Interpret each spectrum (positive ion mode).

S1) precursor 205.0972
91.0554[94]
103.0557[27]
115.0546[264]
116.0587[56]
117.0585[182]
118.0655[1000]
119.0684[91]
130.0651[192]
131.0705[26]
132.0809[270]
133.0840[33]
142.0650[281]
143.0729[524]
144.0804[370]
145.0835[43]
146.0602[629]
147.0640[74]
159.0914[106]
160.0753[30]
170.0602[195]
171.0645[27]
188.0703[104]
Level 2: Tryptophan | C11H12N2O2 | [M+H]+ | NC(Cc1c[nH]c2ccccc12)C(=O)O. (Organoheterocyclic compounds / Indoles and derivatives). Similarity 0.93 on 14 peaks. Retention time: 0.8 min.
Peaks: m/z 188.0703 C11H10NO2+ | m/z 170.0602 C11H8NO+ | m/z 159.0914 C10H11N2+ tryptophan immonium | m/z 146.0602 C9H8NO+ | m/z 144.0804 C10H10N+ | m/z 143.0729 C10H9N+• | m/z 142.0650 C10H8N+ | m/z 132.0809 C9H10N+ (piece *Cc1c[nH]c2ccccc12) | m/z 130.0651 C9H8N+ indolylmethyl (quinolinium) | m/z 118.0655 C8H8N+ (piece *c1c[nH]c2ccccc12) | m/z 115.0546 C9H7+

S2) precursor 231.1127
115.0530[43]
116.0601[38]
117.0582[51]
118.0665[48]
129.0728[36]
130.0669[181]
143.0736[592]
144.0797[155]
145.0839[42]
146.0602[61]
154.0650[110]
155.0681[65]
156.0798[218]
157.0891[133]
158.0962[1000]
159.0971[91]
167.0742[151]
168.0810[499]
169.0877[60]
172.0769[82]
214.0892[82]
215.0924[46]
Putatively Tetrahydroharman-3-carboxylic acid (C13H14N2O2, [M+H]+): CC1NC(C(=O)O)Cc2c1[nH]c1ccccc21. Compound class: Harmala alkaloids. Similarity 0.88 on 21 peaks. Retention time: 2.2 min.
Peaks: m/z 168.0810 C12H10N+ | m/z 158.0962 C11H12N+ | m/z 157.0891 C11H11N+• | m/z 156.0798 C11H10N+ | m/z 154.0650 C11H8N+ | m/z 146.0602 C9H8NO+ | m/z 143.0736 C10H9N+•

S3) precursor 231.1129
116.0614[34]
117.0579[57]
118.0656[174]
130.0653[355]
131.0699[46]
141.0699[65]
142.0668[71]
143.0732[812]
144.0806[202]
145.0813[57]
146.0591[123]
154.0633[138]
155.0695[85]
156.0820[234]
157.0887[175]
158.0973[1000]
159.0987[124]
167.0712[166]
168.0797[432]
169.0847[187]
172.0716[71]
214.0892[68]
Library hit: Tetrahydroharman-3-carboxylic acid; C13H14N2O2; [M+H]+; CC1NC(C(=O)O)Cc2c1[nH]c1ccccc21. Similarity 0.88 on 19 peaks. Retention time: 1.6 min.
Peaks: m/z 158.0973 C11H12N+ | m/z 157.0887 C11H11N+• | m/z 144.0806 C10H10N+ | m/z 143.0732 C10H9N+• | m/z 141.0699 C11H9+ | m/z 130.0653 C9H8N+ indolylmethyl (quinolinium) | m/z 118.0656 C8H8N+

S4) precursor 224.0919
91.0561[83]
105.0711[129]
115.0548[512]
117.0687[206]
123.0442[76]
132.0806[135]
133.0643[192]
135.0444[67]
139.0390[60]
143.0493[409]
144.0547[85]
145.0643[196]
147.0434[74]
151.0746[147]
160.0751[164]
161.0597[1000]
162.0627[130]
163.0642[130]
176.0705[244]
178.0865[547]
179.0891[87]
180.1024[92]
Likely formula C11H13NO4 ([M+H]+, ion C11H14NO4+). (p = 0.98). Retention time: 0.3 min.
Candidates for C11H13NO4 [M+H]+, with the chance of each: CC1(C(=O)O)NCCc2cc(O)c(O)cc21, p=0.33 | CC1NC(C(=O)O)Cc2cc(O)c(O)cc21, p=0.17 | other, p=0.50
Peaks: m/z 180.1024 C10H14NO2+ | m/z 178.0865 C10H12NO2+ | m/z 176.0705 C10H10NO2+ | m/z 161.0597 C10H9O2+ | m/z 160.0751 C10H10NO+ | m/z 151.0746 C9H11O2+ | m/z 147.0434 C9H7O2+ | m/z 145.0643 C10H9O+ | m/z 143.0493 C10H7O+ | m/z 139.0390 C7H7O3+ | m/z 135.0444 C8H7O2+ | m/z 133.0643 C9H9O+ | m/z 132.0806 C9H10N+ | m/z 123.0442 C7H7O2+ | m/z 115.0548 C9H7+

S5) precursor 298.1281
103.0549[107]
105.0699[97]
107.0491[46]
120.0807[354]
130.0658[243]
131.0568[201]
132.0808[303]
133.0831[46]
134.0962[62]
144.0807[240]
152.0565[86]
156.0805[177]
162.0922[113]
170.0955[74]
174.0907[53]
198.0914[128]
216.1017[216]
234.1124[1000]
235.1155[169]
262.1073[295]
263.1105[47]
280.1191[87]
Likely formula C14H19NO6 ([M+H]+, ion C14H20NO6+). (p = 0.99). Retention time: 0.5 min.
Candidates for C14H19NO6 [M+H]+, with the chance of each: O=C(O)C(Cc1ccccc1)NCC1(O)OCC(O)C1O, p=0.28 | O=CC(NC(Cc1ccccc1)C(=O)O)C(O)C(O)CO (in silico), p=0.05 | O=C(O)C(Cc1ccccc1)N=CC(O)C(O)C(O)CO (in silico), p=0.03 | other, p=0.64
Peaks: m/z 280.1191 C14H18NO5+ | m/z 262.1073 C14H16NO4+ | m/z 234.1124 C13H16NO3+ | m/z 216.1017 C13H14NO2+ | m/z 198.0914 C13H12NO+ | m/z 174.0907 C11H12NO+ | m/z 170.0955 C12H12N+ | m/z 162.0922 C10H12NO+ | m/z 156.0805 C11H10N+ | m/z 144.0807 C10H10N+ | m/z 134.0962 C9H12N+ | m/z 132.0808 C9H10N+ | m/z 130.0658 C9H8N+ | m/z 120.0807 C8H10N+ | m/z 107.0491 C7H7O+ | m/z 105.0699 C8H9+ | m/z 103.0549 C8H7+

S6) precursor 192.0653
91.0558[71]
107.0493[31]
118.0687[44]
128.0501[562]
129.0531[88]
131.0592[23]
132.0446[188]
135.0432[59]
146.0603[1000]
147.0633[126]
Level 2: (2-oxo-2,3-dihydro-1H-indol-3-yl)acetic acid | C10H9NO3 | [M+H]+ | O=C(O)CC1C(O)=Nc2ccccc21 Alternative with the same formula: 2-oxo-1,2,3,4-tetrahydroquinoline-4-carboxylic acid (O=C1CC(C(=O)O)c2ccccc2N1). Compound class: Organoheterocyclic compounds > Indoles and derivatives. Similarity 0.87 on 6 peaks. Retention time: 2.4 min.
Peaks: m/z 146.0603 C9H8NO+ | m/z 132.0446 C8H6NO+ | m/z 128.0501 C9H6N+

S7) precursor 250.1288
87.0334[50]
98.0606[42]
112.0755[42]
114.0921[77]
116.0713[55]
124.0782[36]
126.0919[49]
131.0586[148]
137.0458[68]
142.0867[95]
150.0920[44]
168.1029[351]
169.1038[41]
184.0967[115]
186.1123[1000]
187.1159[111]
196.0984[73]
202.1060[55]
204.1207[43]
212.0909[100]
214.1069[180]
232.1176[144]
Likely formula C10H19NO6 ([M+H]+, ion C10H20NO6+). Class: Carboxylic acids and derivatives. (p = 0.97). Retention time: 0.3 min.
Candidates for C10H19NO6 [M+H]+, with the chance of each: CC(C)C(NCC(=O)C(O)C(O)CO)C(=O)O, p=0.30 | O=C(O)CCCCNCC1(O)OCC(O)C1O, p=0.08 | other, p=0.62
Peaks: m/z 232.1176 C10H18NO5+ | m/z 214.1069 C10H16NO4+ | m/z 186.1123 C9H16NO3+ | m/z 184.0967 C9H14NO3+ | m/z 168.1029 C9H14NO2+ | m/z 150.0920 C9H12NO+ | m/z 142.0867 C7H12NO2+ | m/z 126.0919 C7H12NO+ | m/z 116.0713 C5H10NO2+ | m/z 114.0921 C6H12NO+ | m/z 112.0755 C6H10NO+ | m/z 98.0606 C5H8NO+

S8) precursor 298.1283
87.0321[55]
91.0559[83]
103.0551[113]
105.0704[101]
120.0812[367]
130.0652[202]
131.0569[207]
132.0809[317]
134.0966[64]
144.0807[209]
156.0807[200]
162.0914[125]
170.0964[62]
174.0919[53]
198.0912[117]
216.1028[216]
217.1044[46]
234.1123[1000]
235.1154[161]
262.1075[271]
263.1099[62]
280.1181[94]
Likely formula C14H19NO6 ([M+H]+, ion C14H20NO6+). Class: Carboxylic acids and derivatives. (p = 0.99). Retention time: 0.5 min.
Candidates for C14H19NO6 [M+H]+, with the chance of each: O=C(O)C(Cc1ccccc1)NCC1(O)OCC(O)C1O, p=0.28 | O=CC(NC(Cc1ccccc1)C(=O)O)C(O)C(O)CO (in silico), p=0.05 | O=C(O)C(Cc1ccccc1)N=CC(O)C(O)C(O)CO (in silico), p=0.03 | other, p=0.64
Peaks: m/z 280.1181 C14H18NO5+ | m/z 262.1075 C14H16NO4+ | m/z 234.1123 C13H16NO3+ | m/z 216.1028 C13H14NO2+ | m/z 198.0912 C13H12NO+ | m/z 174.0919 C11H12NO+ | m/z 170.0964 C12H12N+ | m/z 162.0914 C10H12NO+ | m/z 156.0807 C11H10N+ | m/z 144.0807 C10H10N+ | m/z 134.0966 C9H12N+ | m/z 132.0809 C9H10N+ | m/z 130.0652 C9H8N+ | m/z 120.0812 C8H10N+ | m/z 105.0704 C8H9+ | m/z 103.0551 C8H7+

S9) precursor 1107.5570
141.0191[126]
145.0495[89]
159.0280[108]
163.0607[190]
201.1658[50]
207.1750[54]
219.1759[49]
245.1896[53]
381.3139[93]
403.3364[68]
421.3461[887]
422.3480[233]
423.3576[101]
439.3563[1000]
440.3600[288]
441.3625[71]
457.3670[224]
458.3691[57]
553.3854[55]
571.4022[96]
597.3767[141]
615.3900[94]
[M+H]+ of C53H86O24; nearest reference CC1(C)CC2C3=CCC4C5(C)CCC(OC6OC(C(=O)O)C(O)C(O)C6OC6OC(CO)C(O)C(O)C6O)C(C)(CO)C5CCC4(C)C3(C)CCC2(C)C(OC2OCC(O)C(OC3OC(CO)C(O)C(O)C3O)C2O)C1O, or a close isomer. Compound class: Prenol lipids. Retention time: 4.1 min.
Peaks: m/z 615.3900 C36H55O8+ | m/z 457.3670 C30H49O3+ | m/z 439.3563 C30H47O2+ | m/z 421.3461 C30H45O+ | m/z 403.3364 C30H43+ | m/z 381.3139 C27H41O+ | m/z 163.0607 C6H11O5+ | m/z 159.0280 C6H7O5+ | m/z 145.0495 C6H9O4+ | m/z 141.0191 C6H5O4+

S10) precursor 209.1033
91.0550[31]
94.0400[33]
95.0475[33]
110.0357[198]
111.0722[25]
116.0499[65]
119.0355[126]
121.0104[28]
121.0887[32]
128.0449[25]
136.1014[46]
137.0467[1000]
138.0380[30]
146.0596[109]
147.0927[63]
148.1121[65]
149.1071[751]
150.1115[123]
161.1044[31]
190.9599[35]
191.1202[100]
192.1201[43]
Likely formula C9H12N4O2 ([M+H]+, ion C9H13N4O2+). Class: Imidazopyrimidines. (p = 0.90). Retention time: 0.6 min.
Peaks: m/z 137.0467 C5H5N4O+ | m/z 119.0355 C5H3N4+ | m/z 116.0499 C8H6N+ | m/z 110.0357 C4H4N3O+

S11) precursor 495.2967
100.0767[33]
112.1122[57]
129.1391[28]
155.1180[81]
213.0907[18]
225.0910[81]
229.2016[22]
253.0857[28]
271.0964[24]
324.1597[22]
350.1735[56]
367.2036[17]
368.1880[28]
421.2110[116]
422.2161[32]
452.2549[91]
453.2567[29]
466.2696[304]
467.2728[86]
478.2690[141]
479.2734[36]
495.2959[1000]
Likely formula C28H38N4O4 ([M+H]+, ion C28H39N4O4+). (p = 0.95). Retention time: 2.7 min.
Candidates for C28H38N4O4 [M+H]+, with the chance of each: O=C1CC2NCCCNCCCCN(CCCN1)C(=O)CCc1ccc(O)c(c1)Oc1ccc2cc1 (in silico), p=0.14 | O=C1CC2NCCCNCCCCN(CCCN1)C(=O)C(Cc1ccc(O)cc1)c1cc2ccc1O (in silico), p=0.03 | other, p=0.83
Peaks: m/z 495.2959 precursor | m/z 478.2690 C28H36N3O4+ | m/z 466.2696 C27H36N3O4+ | m/z 452.2549 C26H34N3O4+ | m/z 421.2110 C25H29N2O4+ | m/z 324.1597 C20H22NO3+ | m/z 271.0964 C16H15O4+ | m/z 253.0857 C16H13O3+ | m/z 229.2016 C11H25N4O+ | m/z 225.0910 C15H13O2+ | m/z 213.0907 C14H13O2+ | m/z 155.1180 C8H15N2O+ | m/z 129.1391 C7H17N2+ | m/z 112.1122 C7H14N+ | m/z 100.0767 C5H10NO+

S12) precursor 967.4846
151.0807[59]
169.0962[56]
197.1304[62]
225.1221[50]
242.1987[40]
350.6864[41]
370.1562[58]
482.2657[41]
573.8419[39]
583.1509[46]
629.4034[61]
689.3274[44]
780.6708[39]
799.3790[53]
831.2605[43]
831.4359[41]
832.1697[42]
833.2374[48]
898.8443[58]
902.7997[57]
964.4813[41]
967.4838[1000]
Unassigned. Retention time: 4.3 min.

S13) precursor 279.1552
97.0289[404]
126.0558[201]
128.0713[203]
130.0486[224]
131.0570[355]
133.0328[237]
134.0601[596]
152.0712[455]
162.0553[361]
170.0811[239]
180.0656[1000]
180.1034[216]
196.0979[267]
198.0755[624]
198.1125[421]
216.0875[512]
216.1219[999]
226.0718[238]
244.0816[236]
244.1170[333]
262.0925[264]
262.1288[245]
Composition C11H23N2O6+; not identified further. (p = 0.99). Retention time: 0.3 min.
Candidates for C11H22N2O6 [M+H]+, with the chance of each: NC(CCCCNCC(=O)C(O)C(O)CO)C(=O)O, p=0.15 | other, p=0.85
Peaks: m/z 262.1288 C11H20NO6+ | m/z 244.1170 C11H18NO5+ | m/z 216.0875 C9H14NO5+ | m/z 198.1125 C10H16NO3+ | m/z 198.0755 C9H12NO4+ | m/z 180.0656 C9H10NO3+ | m/z 170.0811 C8H12NO3+ | m/z 162.0553 C9H8NO2+ | m/z 152.0712 C8H10NO2+ | m/z 134.0601 C8H8NO+ | m/z 128.0713 C6H10NO2+ | m/z 126.0558 C6H8NO2+ | m/z 97.0289 C5H5O2+

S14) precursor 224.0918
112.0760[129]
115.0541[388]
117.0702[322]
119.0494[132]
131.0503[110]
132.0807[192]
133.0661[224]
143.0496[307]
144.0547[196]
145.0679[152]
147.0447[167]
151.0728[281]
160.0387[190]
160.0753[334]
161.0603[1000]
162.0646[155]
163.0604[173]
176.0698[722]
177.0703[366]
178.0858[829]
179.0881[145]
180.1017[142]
Likely formula C11H13NO4 ([M+H]+, ion C11H14NO4+). (p = 0.95). Retention time: 0.4 min.
Candidates for C11H13NO4 [M+H]+, with the chance of each: CC1(C(=O)O)NCCc2cc(O)c(O)cc21, p=0.33 | CC1NC(C(=O)O)Cc2cc(O)c(O)cc21, p=0.17 | other, p=0.50
Peaks: m/z 180.1017 C10H14NO2+ | m/z 178.0858 C10H12NO2+ | m/z 176.0698 C10H10NO2+ | m/z 161.0603 C10H9O2+ | m/z 160.0753 C10H10NO+ | m/z 160.0387 C9H6NO2+ | m/z 147.0447 C9H7O2+ | m/z 143.0496 C10H7O+ | m/z 132.0807 C9H10N+ | m/z 119.0494 C8H7O+ | m/z 117.0702 C9H9+ | m/z 115.0541 C9H7+ | m/z 112.0760 C6H10NO+

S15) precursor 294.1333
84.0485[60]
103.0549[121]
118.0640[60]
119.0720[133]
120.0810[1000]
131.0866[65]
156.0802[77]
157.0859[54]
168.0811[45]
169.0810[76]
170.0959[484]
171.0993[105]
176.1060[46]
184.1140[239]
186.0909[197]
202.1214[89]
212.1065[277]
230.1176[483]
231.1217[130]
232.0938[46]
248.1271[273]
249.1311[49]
Likely formula C15H19NO5 ([M+H]+, ion C15H20NO5+). Class: Carboxylic acids and derivatives. (p = 0.97). Retention time: 1.2 min.
Candidates for C15H19NO5 [M+H]+, with the chance of each: CC(=O)C(CCC(=O)O)NC(Cc1ccccc1)C(=O)O (in silico), p=0.17 | other, p=0.83
Peaks: m/z 248.1271 C14H18NO3+ | m/z 230.1176 C14H16NO2+ | m/z 212.1065 C14H14NO+ | m/z 186.0909 C12H12NO+ | m/z 176.1060 C11H14NO+ | m/z 170.0959 C12H12N+ | m/z 168.0811 C12H10N+ | m/z 157.0859 C8H13O3+ | m/z 156.0802 C11H10N+ | m/z 120.0810 C8H10N+ | m/z 119.0720 C8H9N+• | m/z 103.0549 C8H7+

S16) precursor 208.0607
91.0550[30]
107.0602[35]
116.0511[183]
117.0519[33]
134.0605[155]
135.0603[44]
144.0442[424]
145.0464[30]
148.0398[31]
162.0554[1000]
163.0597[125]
Likely formula C10H9NO4 ([M+H]+, ion C10H10NO4+). Class: Indoles and derivatives. (p = 0.99). Retention time: 1.4 min.
Candidates for C10H9NO4 [M+H]+, with the chance of each: 2-(7-hydroxy-2-oxo-1,3-dihydroindol-3-yl)acetic acid, O=C(O)CC1C(=O)Nc2c(O)cccc21, p=0.14 | 2-(6-hydroxy-2-oxo-1,3-dihydroindol-3-yl)acetic acid, O=C(O)CC1C(=O)Nc2cc(O)ccc21, p=0.05 | 2-(5-hydroxy-2-oxo-1,3-dihydroindol-3-yl)acetic acid, O=C(O)CC1C(=O)Nc2ccc(O)cc21 (in silico), p=0.03 | other, p=0.78
Peaks: m/z 162.0554 C9H8NO2+ | m/z 144.0442 C9H6NO+ | m/z 134.0605 C8H8NO+

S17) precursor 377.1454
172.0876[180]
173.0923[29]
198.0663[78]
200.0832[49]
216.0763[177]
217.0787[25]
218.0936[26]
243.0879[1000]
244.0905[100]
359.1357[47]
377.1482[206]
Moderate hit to Riboflavin, Cc1cc2nc3c(O)nc(=O)nc-3n(CC(O)C(O)C(O)CO)c2cc1C; C17H20N4O6 as [M+H]+. The formula is firmer than the structure. (Organoheterocyclic compounds > Pteridines and derivatives). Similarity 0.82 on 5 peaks. Retention time: 2.8 min.
Peaks: m/z 377.1482 precursor | m/z 359.1357 C17H19N4O5+ | m/z 243.0879 C12H11N4O2+ | m/z 198.0663 C11H8N3O+ | m/z 172.0876 C10H10N3+

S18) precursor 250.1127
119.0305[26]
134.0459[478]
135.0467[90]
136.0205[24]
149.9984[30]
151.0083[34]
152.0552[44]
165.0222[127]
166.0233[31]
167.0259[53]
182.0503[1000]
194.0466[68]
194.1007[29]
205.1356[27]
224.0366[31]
Likely formula C11H15N5S ([M+H]+, ion C11H16N5S+). Class: Imidazopyrimidines. (p = 0.97). Retention time: 4.5 min.
Candidates for C11H15N5S [M+H]+, with the chance of each: N-(3-methylbut-2-enyl)-2-methylsulfanyl-7H-purin-6-amine, CSc1nc(NCC=C(C)C)c2[nH]cnc2n1, p=0.34 | other, p=0.66
Peaks: m/z 182.0503 C6H8N5S+ | m/z 165.0222 C6H5N4S+ | m/z 134.0459 C5H4N5+

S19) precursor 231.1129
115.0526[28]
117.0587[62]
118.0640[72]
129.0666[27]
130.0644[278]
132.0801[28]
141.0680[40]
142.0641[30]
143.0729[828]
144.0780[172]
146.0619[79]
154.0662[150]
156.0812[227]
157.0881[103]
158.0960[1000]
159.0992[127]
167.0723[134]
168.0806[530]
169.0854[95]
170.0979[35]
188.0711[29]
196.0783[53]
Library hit: Tetrahydroharman-3-carboxylic acid; C13H14N2O2; [M+H]+; CC1NC(C(=O)O)Cc2c1[nH]c1ccccc21. Class: Alkaloids and derivatives / Harmala alkaloids. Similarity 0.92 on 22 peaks. Retention time: 1.7 min.
Peaks: m/z 168.0806 C12H10N+ | m/z 167.0723 C12H9N+• | m/z 158.0960 C11H12N+ | m/z 157.0881 C11H11N+• | m/z 156.0812 C11H10N+ | m/z 154.0662 C11H8N+ | m/z 143.0729 C10H9N+• | m/z 130.0644 C9H8N+ indolylmethyl (quinolinium) | m/z 129.0666 C5H9N2O2+

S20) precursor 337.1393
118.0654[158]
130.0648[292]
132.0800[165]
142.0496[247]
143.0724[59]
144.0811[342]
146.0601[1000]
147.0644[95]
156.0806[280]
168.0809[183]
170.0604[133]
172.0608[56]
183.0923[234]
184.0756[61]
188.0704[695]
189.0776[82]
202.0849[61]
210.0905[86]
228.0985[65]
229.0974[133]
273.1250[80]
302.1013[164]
Level 3: related to the [M+H]+ ion of 1-beta-D-Glucopyranosyl-L-tryptophan, NC(Cc1cn(C2OC(CO)C(O)C(O)C2O)c2ccccc12)C(=O)O, with -CH2O (-30.0106 Da). 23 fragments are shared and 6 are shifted. Formula C16H20N2O6, [M+H]+. The formula is firmer than the structure. Retention time: 0.9 min.
Peaks: m/z 302.1013 C16H16NO5+ | m/z 229.0974 C13H13N2O2+ | m/z 210.0905 C14H12NO+ | m/z 188.0704 C11H10NO2+ | m/z 184.0756 C12H10NO+ | m/z 183.0923 C12H11N2+ | m/z 172.0608 C7H10NO4+ | m/z 170.0604 C11H8NO+ | m/z 168.0809 C12H10N+ | m/z 156.0806 C11H10N+ | m/z 146.0601 C9H8NO+ | m/z 144.0811 C10H10N+ | m/z 142.0496 C6H8NO3+ | m/z 132.0800 C9H10N+ | m/z 130.0648 C9H8N+ | m/z 118.0654 C8H8N+

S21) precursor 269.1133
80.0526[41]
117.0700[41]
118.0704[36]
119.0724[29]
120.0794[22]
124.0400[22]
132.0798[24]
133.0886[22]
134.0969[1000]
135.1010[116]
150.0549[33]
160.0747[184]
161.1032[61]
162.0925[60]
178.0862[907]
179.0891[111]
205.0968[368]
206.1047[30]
Likely formula C12H16N2O5 ([M+H]+, ion C12H17N2O5+). Class: Carboxylic acids and derivatives. (p = 0.92). Retention time: 1.7 min.
Candidates for C12H16N2O5 [M+H]+, with the chance of each: NC(CCCCn1c(C=O)ccc1C(=O)O)C(=O)O (in silico), p=0.19 | other, p=0.81
Peaks: m/z 205.0968 C11H13N2O2+ | m/z 178.0862 C10H12NO2+ | m/z 134.0969 C9H12N+ | m/z 117.0700 C9H9+

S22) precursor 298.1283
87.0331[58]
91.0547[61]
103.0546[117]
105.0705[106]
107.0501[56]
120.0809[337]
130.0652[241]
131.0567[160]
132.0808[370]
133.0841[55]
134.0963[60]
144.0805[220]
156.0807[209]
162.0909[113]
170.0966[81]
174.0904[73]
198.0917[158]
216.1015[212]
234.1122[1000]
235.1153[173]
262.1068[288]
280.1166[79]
Likely formula C14H19NO6 ([M+H]+, ion C14H20NO6+). Class: Carboxylic acids and derivatives. (p = 0.99). Retention time: 0.5 min.
Candidates for C14H19NO6 [M+H]+, with the chance of each: O=C(O)C(Cc1ccccc1)NCC1(O)OCC(O)C1O, p=0.28 | O=CC(NC(Cc1ccccc1)C(=O)O)C(O)C(O)CO (in silico), p=0.05 | O=C(O)C(Cc1ccccc1)N=CC(O)C(O)C(O)CO (in silico), p=0.03 | other, p=0.64
Peaks: m/z 280.1166 C14H18NO5+ | m/z 262.1068 C14H16NO4+ | m/z 234.1122 C13H16NO3+ | m/z 216.1015 C13H14NO2+ | m/z 198.0917 C13H12NO+ | m/z 174.0904 C11H12NO+ | m/z 170.0966 C12H12N+ | m/z 162.0909 C10H12NO+ | m/z 156.0807 C11H10N+ | m/z 144.0805 C10H10N+ | m/z 134.0963 C9H12N+ | m/z 132.0808 C9H10N+ | m/z 130.0652 C9H8N+ | m/z 120.0809 C8H10N+ | m/z 107.0501 C7H7O+ | m/z 105.0705 C8H9+ | m/z 103.0546 C8H7+ | m/z 91.0547 C7H7+

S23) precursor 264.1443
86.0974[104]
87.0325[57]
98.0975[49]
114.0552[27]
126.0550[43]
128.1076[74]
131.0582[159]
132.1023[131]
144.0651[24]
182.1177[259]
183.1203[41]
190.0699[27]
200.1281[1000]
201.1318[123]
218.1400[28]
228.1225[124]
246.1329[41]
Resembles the [M+H]+ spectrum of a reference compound (CC(C)(C)C(N)C(=O)OCC(=O)C(O)C(O)C(O)CO, m/z 294.1547); the precursor differs by -CH2O. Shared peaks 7, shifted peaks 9. Ion C11H22NO6+, neutral C11H21NO6. The formula is firmer than the structure. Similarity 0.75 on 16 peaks. Retention time: 0.4 min.
Peaks: m/z 246.1329 C11H20NO5+ | m/z 228.1225 C11H18NO4+ | m/z 200.1281 C10H18NO3+ | m/z 182.1177 C10H16NO2+ | m/z 132.1023 C6H14NO2+ | m/z 128.1076 C7H14NO+ | m/z 126.0550 C6H8NO2+ | m/z 86.0974 C5H12N+

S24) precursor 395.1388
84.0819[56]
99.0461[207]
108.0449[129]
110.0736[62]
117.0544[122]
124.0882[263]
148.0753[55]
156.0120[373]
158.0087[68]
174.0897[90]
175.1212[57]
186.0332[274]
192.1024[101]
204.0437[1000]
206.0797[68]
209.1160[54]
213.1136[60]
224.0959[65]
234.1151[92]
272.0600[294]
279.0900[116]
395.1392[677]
Likely formula C17H22N4O5S ([M+H]+, ion C17H23N4O5S+). Class: Benzene and substituted derivatives. (p = 0.90). Retention time: 2.7 min.
Candidates for C17H22N4O5S [M+H]+, with the chance of each: Cc1cc(C)nc(NS(=O)(=O)c2ccc(NC3CC(O)C(CO)O3)cc2)n1 (in silico), p=0.17 | other, p=0.83
Peaks: m/z 395.1392 precursor | m/z 279.0900 C12H15N4O2S+ | m/z 272.0600 C11H14NO5S+ | m/z 224.0959 C8H18NO4S+ | m/z 213.1136 C12H13N4+ | m/z 192.1024 C11H14NO2+ | m/z 158.0087 C5H4NO5+ | m/z 156.0120 C6H6NO2S+ | m/z 148.0753 C9H10NO+ | m/z 117.0544 C5H9O3+ | m/z 108.0449 C6H6NO+

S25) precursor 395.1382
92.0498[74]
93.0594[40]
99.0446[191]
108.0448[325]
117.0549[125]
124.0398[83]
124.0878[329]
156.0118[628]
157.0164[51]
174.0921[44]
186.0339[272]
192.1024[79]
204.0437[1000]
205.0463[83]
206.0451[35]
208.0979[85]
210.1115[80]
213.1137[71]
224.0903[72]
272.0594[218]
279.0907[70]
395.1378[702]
Likely formula C17H22N4O5S ([M+H]+, ion C17H23N4O5S+). Class: Benzene and substituted derivatives. (p = 0.94). Retention time: 2.7 min.
Candidates for C17H22N4O5S [M+H]+, with the chance of each: Cc1cc(C)nc(NS(=O)(=O)c2ccc(NC3CC(O)C(CO)O3)cc2)n1 (in silico), p=0.17 | other, p=0.83
Peaks: m/z 395.1378 precursor | m/z 279.0907 C12H15N4O2S+ | m/z 272.0594 C11H14NO5S+ | m/z 213.1137 C12H13N4+ | m/z 192.1024 C11H14NO2+ | m/z 174.0921 C11H12NO+ | m/z 156.0118 C6H6NO2S+ | m/z 124.0878 C6H10N3+ | m/z 124.0398 C6H6NO2+ | m/z 117.0549 C5H9O3+ | m/z 108.0448 C6H6NO+ | m/z 99.0446 C5H7O2+ | m/z 92.0498 C6H6N+

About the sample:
Organism: Mus musculus
Instrument: impact
Method: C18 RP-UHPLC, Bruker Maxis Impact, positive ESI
Material: caecum tissue
Health: healthy
Extract: methanol-water (1:1)
Dataset: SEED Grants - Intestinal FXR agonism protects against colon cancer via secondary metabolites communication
Keywords: SEED Grants, Mouse, GNPS, Metabolomics
